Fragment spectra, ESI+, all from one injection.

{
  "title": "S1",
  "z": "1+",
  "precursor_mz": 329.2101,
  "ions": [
  {"mass": 329.2102, "y": 100, "label": "C21H29O3+ (precursor)"},
  {"mass": 311.1996, "y": 43, "label": "C21H27O2+ loss of H2O"},
  {"mass": 293.1892, "y": 37, "label": "C21H25O+ loss of 2 H2O"},
  {"mass": 275.1786, "y": 17, "label": "C21H23+ loss of 3 H2O"},
  {"mass": 265.1944, "y": 31, "label": "C20H25+ loss of CH2O2 + H2O"},
  {"mass": 223.1475, "y": 26, "label": "C17H19+ loss of C4H10O3"},
  {"mass": 211.1475, "y": 21, "label": "C16H19+ loss of C5H10O3"},
  {"mass": 209.1319, "y": 26, "label": "C16H17+ loss of C5H12O3"},
  {"mass": 173.1320, "y": 17, "label": "C13H17+ loss of C8H12O3"},
  {"mass": 171.1163, "y": 16, "label": "C13H15+ loss of C8H14O3"},
  {"mass": 159.1164, "y": 17, "label": "C12H15+ loss of C9H14O3"},
  {"mass": 145.1009, "y": 20, "label": "C11H13+ loss of C10H16O3"},
  {"mass": 107.0853, "y": 19, "label": "C8H11+"},
  {"mass": 95.0853, "y": 16, "label": "C7H11+"}
]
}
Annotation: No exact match. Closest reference: 5,9-dimethyltetracyclo[11.2.1.0,.0,]hexadecane-5,14-dicarboxylic acid, CC1(C(=O)O)CCCC2(C)C3CCC4CC3(CCC12)CC4C(=O)O ([M+H-H2O]+ 317.2111), shifted by +12.0000 (+C). Ion formula C21H29O3+. The scaffold is a hypothesis. Eluted at 4.9 min.

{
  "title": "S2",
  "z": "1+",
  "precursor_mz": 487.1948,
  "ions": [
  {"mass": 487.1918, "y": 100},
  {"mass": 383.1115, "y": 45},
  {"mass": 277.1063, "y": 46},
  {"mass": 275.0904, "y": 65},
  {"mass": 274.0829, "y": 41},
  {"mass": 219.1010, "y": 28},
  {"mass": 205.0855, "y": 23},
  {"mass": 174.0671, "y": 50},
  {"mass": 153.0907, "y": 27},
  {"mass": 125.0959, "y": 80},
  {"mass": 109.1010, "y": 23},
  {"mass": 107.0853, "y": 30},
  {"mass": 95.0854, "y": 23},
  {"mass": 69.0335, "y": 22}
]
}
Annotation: No confident match or formula. Eluted at 4.6 min.

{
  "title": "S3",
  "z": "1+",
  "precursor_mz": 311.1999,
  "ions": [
  {"mass": 311.1996, "y": 100, "label": "C21H27O2+ (precursor)"},
  {"mass": 293.1883, "y": 30, "label": "C21H25O+ loss of H2O"},
  {"mass": 281.1891, "y": 9, "label": "C20H25O+ loss of CH2O"},
  {"mass": 275.1781, "y": 13, "label": "C21H23+ loss of 2 H2O"},
  {"mass": 265.1945, "y": 15, "label": "C20H25+ loss of CH2O2"},
  {"mass": 239.1425, "y": 11, "label": "C17H19O+ loss of C4H8O"},
  {"mass": 223.1476, "y": 45, "label": "C17H19+ loss of C4H8O2"},
  {"mass": 211.1475, "y": 11, "label": "C16H19+ loss of C5H8O2"},
  {"mass": 209.1321, "y": 14, "label": "C16H17+ loss of C5H10O2"},
  {"mass": 195.1164, "y": 9, "label": "C15H15+ loss of C6H12O2"},
  {"mass": 185.0957, "y": 10, "label": "C13H13O+ loss of C8H14O"},
  {"mass": 175.1113, "y": 10, "label": "C12H15O+ loss of C9H12O"},
  {"mass": 157.1008, "y": 8, "label": "C12H13+ loss of C9H14O2"},
  {"mass": 95.0853, "y": 8, "label": "C7H11+"}
]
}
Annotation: Composition C21H27O2+; not identified further. Confidence 1.00. Eluted at 4.8 min.

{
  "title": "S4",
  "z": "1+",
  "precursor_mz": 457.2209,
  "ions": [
  {"mass": 457.2204, "y": 99, "label": "C26H33O7+ (precursor)"},
  {"mass": 440.2137, "y": 19},
  {"mass": 439.2103, "y": 100, "label": "C26H31O6+ loss of H2O"},
  {"mass": 413.1945, "y": 32, "label": "C24H29O6+ loss of C2H4O"},
  {"mass": 367.2259, "y": 33, "label": "C24H31O3+ loss of C2H2O4"},
  {"mass": 277.1063, "y": 25, "label": "C15H17O5+ loss of C11H16O2"},
  {"mass": 259.0960, "y": 19, "label": "C15H15O4+ loss of C11H18O3"},
  {"mass": 245.1166, "y": 27, "label": "C15H17O3+"},
  {"mass": 219.1010, "y": 29, "label": "C13H15O3+"},
  {"mass": 203.1062, "y": 15, "label": "C13H15O2+"},
  {"mass": 174.0671, "y": 19, "label": "C11H10O2+•"},
  {"mass": 145.0645, "y": 14, "label": "C10H9O+"},
  {"mass": 121.1009, "y": 36},
  {"mass": 93.0697, "y": 23, "label": "C7H9+"}
]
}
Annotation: Ion formula probably C26H33O7+. Confidence 0.83. Eluted at 4.8 min.

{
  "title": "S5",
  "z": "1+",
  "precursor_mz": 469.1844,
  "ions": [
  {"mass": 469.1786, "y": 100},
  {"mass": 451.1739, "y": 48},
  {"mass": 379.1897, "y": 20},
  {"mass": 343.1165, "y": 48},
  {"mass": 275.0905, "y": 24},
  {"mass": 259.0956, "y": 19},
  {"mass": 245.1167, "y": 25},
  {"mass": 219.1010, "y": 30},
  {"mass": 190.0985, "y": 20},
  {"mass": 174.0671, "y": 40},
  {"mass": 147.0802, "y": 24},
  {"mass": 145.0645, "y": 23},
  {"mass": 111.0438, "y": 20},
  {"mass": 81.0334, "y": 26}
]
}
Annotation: No annotation. Eluted at 4.7 min.

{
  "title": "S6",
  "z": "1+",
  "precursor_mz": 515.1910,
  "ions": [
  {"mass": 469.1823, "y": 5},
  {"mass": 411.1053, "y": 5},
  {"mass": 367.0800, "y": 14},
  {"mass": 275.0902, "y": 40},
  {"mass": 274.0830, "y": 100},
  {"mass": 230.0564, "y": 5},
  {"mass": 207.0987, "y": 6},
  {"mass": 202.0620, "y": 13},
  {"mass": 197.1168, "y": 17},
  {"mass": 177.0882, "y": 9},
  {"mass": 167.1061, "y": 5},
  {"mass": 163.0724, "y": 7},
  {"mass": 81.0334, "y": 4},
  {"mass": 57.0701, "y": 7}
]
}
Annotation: No confident match or formula. Eluted at 5.2 min.

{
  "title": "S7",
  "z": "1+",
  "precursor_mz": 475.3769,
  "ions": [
  {"mass": 296.0647, "y": 85},
  {"mass": 201.1633, "y": 21, "label": "C15H21+"},
  {"mass": 183.1375, "y": 26, "label": "C11H19O2+"},
  {"mass": 155.1062, "y": 39, "label": "C9H15O2+"},
  {"mass": 147.1165, "y": 23, "label": "C11H15+"},
  {"mass": 135.1165, "y": 25, "label": "C10H15+"},
  {"mass": 127.1115, "y": 100, "label": "C8H15O+"},
  {"mass": 125.0958, "y": 65, "label": "C8H13O+"},
  {"mass": 121.1009, "y": 21},
  {"mass": 109.1010, "y": 35, "label": "C8H13+"},
  {"mass": 107.0853, "y": 25, "label": "C8H11+"},
  {"mass": 95.0853, "y": 27, "label": "C7H11+"},
  {"mass": 81.0697, "y": 22, "label": "C6H9+"},
  {"mass": 71.0490, "y": 34, "label": "C4H7O+"}
]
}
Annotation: Composition C30H51O4+; not identified further. Likely class: Prenol lipids. Confidence 1.00. Eluted at 5.1 min.

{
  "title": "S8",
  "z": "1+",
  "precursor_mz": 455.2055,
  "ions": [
  {"mass": 455.2053, "y": 100, "label": "C26H31O7+ (precursor)"},
  {"mass": 437.1951, "y": 4, "label": "C26H29O6+ loss of H2O"},
  {"mass": 411.1759, "y": 6},
  {"mass": 383.2219, "y": 6, "label": "C24H31O4+ loss of C2O3"},
  {"mass": 339.1942, "y": 4, "label": "C22H27O3+ loss of C4H4O4"},
  {"mass": 174.0672, "y": 11, "label": "C11H10O2+•"},
  {"mass": 173.0593, "y": 6, "label": "C11H9O2+"},
  {"mass": 161.0958, "y": 6, "label": "C11H13O+"},
  {"mass": 135.0802, "y": 8, "label": "C9H11O+"},
  {"mass": 133.1010, "y": 4, "label": "C10H13+"},
  {"mass": 107.0853, "y": 13, "label": "C8H11+"},
  {"mass": 107.0489, "y": 10, "label": "C7H7O+"},
  {"mass": 91.0540, "y": 4, "label": "C7H7+"},
  {"mass": 79.0541, "y": 13, "label": "C6H7+"}
]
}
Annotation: Ion formula probably C26H31O7+. Confidence 0.51. Eluted at 4.6 min.

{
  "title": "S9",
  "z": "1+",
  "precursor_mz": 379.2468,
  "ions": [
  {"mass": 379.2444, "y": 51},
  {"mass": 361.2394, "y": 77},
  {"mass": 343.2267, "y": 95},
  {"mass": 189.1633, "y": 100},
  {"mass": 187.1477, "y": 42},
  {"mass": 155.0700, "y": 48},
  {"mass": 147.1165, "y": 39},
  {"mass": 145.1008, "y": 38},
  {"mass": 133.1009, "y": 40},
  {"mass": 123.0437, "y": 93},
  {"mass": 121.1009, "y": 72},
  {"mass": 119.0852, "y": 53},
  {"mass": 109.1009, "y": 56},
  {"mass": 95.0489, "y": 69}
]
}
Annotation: No annotation. Eluted at 4.7 min.

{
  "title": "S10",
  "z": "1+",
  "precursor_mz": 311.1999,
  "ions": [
  {"mass": 311.1997, "y": 100, "label": "C21H27O2+ (precursor)"},
  {"mass": 293.1881, "y": 70},
  {"mass": 281.1893, "y": 73, "label": "C20H25O+ loss of CH2O"},
  {"mass": 265.1946, "y": 18, "label": "C20H25+ loss of CH2O2"},
  {"mass": 251.1425, "y": 14, "label": "C18H19O+ loss of C3H8O"},
  {"mass": 239.1425, "y": 14, "label": "C17H19O+ loss of C4H8O"},
  {"mass": 237.1269, "y": 42, "label": "C17H17O+ loss of C4H10O"},
  {"mass": 225.1615, "y": 25},
  {"mass": 225.1270, "y": 88, "label": "C16H17O+ loss of C5H10O"},
  {"mass": 221.1322, "y": 22, "label": "C17H17+ loss of C4H10O2"},
  {"mass": 211.1475, "y": 16, "label": "C16H19+ loss of C5H8O2"},
  {"mass": 209.1320, "y": 32, "label": "C16H17+ loss of C5H10O2"},
  {"mass": 207.1162, "y": 21, "label": "C16H15+ loss of C5H12O2"},
  {"mass": 173.0957, "y": 24, "label": "C12H13O+ loss of C9H14O"}
]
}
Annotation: Composition C21H27O2+; not identified further. Confidence 0.97. Eluted at 5.3 min.

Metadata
Organism: Alternaria
Mass spectrometer: Q Exactive
Method: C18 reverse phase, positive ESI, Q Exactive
Extract: ethyl acetate
Material: fungal culture extract
Time: 3 weeks
Study: Chemical and Genetic Fungal Diversity
